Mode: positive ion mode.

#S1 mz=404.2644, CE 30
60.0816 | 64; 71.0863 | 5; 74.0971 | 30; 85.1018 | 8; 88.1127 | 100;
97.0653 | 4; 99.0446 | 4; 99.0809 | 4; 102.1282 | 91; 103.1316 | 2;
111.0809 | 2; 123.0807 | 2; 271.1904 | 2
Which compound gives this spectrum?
The ion is best explained as C20H38NO7+. Elutes at 9.3 min.

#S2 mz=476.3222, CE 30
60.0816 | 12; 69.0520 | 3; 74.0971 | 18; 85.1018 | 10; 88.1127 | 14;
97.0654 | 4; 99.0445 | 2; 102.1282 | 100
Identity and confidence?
Precursor ion composition C24H46NO8+; no structure assigned. Elutes at 9.3 min.

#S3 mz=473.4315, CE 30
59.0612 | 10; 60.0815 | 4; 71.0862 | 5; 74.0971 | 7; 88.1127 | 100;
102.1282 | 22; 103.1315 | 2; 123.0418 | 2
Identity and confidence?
The ion is best explained as C27H57N2O4+. Elutes at 9.3 min.

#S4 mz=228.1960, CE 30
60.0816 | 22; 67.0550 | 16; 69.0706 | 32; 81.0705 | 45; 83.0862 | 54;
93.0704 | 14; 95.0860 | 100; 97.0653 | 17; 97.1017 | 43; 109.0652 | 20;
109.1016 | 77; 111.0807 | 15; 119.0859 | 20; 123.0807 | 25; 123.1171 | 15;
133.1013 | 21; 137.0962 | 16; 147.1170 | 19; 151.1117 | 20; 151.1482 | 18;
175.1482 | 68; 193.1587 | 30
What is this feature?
The ion is C13H26NO2+. Class: Fatty Acyls. Elutes at 9.4 min.

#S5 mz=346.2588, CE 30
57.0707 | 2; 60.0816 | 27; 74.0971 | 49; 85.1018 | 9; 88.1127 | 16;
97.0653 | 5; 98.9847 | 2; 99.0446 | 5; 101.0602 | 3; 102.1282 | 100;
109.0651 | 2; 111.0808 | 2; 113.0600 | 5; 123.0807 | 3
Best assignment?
Ion formula probably C18H36NO5+. Elutes at 10.6 min.

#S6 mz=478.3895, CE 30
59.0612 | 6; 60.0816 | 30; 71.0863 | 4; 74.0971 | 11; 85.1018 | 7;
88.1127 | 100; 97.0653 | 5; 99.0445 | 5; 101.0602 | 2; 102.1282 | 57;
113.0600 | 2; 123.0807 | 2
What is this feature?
Ion formula probably C29H52NO4+. Class: Steroids and steroid derivatives. Elutes at 10.8 min.

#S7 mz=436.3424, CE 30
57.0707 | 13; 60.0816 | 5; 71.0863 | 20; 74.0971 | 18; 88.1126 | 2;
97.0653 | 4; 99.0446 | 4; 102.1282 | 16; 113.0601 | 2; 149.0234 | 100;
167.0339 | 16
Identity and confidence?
Likely formula C26H42O4 ([M+NH4]+, ion C26H46NO4+). Class: Benzene and substituted derivatives. Elutes at 11.1 min.

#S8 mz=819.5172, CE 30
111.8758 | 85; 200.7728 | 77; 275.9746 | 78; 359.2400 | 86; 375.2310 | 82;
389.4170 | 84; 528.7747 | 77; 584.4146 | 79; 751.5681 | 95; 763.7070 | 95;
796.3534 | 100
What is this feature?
No confident match or formula. Elutes at 11.1 min.

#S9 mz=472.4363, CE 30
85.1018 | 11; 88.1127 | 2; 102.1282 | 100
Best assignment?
Ion formula probably C28H58NO4+. Elutes at 11.4 min.

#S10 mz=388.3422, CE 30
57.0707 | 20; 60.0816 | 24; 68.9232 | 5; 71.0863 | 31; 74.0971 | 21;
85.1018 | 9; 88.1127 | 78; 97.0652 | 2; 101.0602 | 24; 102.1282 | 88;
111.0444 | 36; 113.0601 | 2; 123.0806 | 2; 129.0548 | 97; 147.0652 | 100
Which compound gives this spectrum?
The ion is C22H46NO4+. Class: Fatty Acyls. Elutes at 11.4 min.

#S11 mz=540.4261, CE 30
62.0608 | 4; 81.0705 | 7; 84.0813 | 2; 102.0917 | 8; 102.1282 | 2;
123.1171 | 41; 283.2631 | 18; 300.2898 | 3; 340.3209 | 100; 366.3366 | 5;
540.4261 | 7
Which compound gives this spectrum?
The ion is C31H58NO6+. Class: Fatty Acyls. Elutes at 11.4 min.

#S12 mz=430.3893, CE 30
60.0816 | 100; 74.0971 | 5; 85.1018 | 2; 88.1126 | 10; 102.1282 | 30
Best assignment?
Ion formula probably C25H52NO4+. Elutes at 11.4 min.

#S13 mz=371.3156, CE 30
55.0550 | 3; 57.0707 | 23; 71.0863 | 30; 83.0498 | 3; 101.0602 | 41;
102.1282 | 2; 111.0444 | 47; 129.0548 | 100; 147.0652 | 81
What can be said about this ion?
Di(2-ethylhexyl) adipate, C22H42O4, [M+H]+, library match (level 2). SMILES CCCCC(CC)COC(=O)CCCCC(=O)OCC(CC)CCCC Isomers are not excluded. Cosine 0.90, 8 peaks. Elutes at 11.4 min.

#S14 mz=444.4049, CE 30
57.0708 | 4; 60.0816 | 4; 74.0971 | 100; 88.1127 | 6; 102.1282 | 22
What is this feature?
Ion formula probably C26H54NO4+. Elutes at 11.4 min.

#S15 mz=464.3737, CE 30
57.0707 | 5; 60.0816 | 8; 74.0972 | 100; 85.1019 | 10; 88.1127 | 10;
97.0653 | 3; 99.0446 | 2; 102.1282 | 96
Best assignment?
Level 4: C28H50NO4+. Elutes at 11.4 min.

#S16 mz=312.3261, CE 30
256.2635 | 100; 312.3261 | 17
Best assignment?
The ion is C20H42NO+. Elutes at 11.5 min.

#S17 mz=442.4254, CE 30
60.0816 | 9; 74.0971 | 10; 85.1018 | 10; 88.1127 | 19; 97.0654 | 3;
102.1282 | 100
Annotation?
The ion is C27H56NO3+. Elutes at 11.6 min.

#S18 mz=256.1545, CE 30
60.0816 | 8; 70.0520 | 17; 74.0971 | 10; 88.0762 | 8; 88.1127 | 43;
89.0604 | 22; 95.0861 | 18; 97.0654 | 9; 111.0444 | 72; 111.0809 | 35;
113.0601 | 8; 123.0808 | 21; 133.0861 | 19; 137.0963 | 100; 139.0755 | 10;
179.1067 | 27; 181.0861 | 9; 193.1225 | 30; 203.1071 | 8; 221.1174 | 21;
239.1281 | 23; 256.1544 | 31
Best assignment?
The ion is C13H22NO4+. Elutes at 11.7 min.

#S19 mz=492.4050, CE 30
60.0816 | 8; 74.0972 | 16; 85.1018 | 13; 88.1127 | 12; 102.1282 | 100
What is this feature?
Ion formula probably C30H54NO4+. Elutes at 11.8 min.

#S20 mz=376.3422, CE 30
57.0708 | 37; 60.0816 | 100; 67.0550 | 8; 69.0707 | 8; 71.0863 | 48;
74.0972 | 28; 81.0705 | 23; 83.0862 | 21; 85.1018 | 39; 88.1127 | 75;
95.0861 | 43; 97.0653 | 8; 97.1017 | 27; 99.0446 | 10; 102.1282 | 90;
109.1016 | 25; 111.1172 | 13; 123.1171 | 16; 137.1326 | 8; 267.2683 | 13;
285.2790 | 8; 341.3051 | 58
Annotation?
The ion is C21H46NO4+. Elutes at 11.9 min.

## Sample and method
Organism or sample type: Homo sapiens
Mass spectrometer: Thermo Q Exactive Orbitrap
Strain: MiaPaCa-2
Extract: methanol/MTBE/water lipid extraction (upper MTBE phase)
Material: pancreatic cancer cells
This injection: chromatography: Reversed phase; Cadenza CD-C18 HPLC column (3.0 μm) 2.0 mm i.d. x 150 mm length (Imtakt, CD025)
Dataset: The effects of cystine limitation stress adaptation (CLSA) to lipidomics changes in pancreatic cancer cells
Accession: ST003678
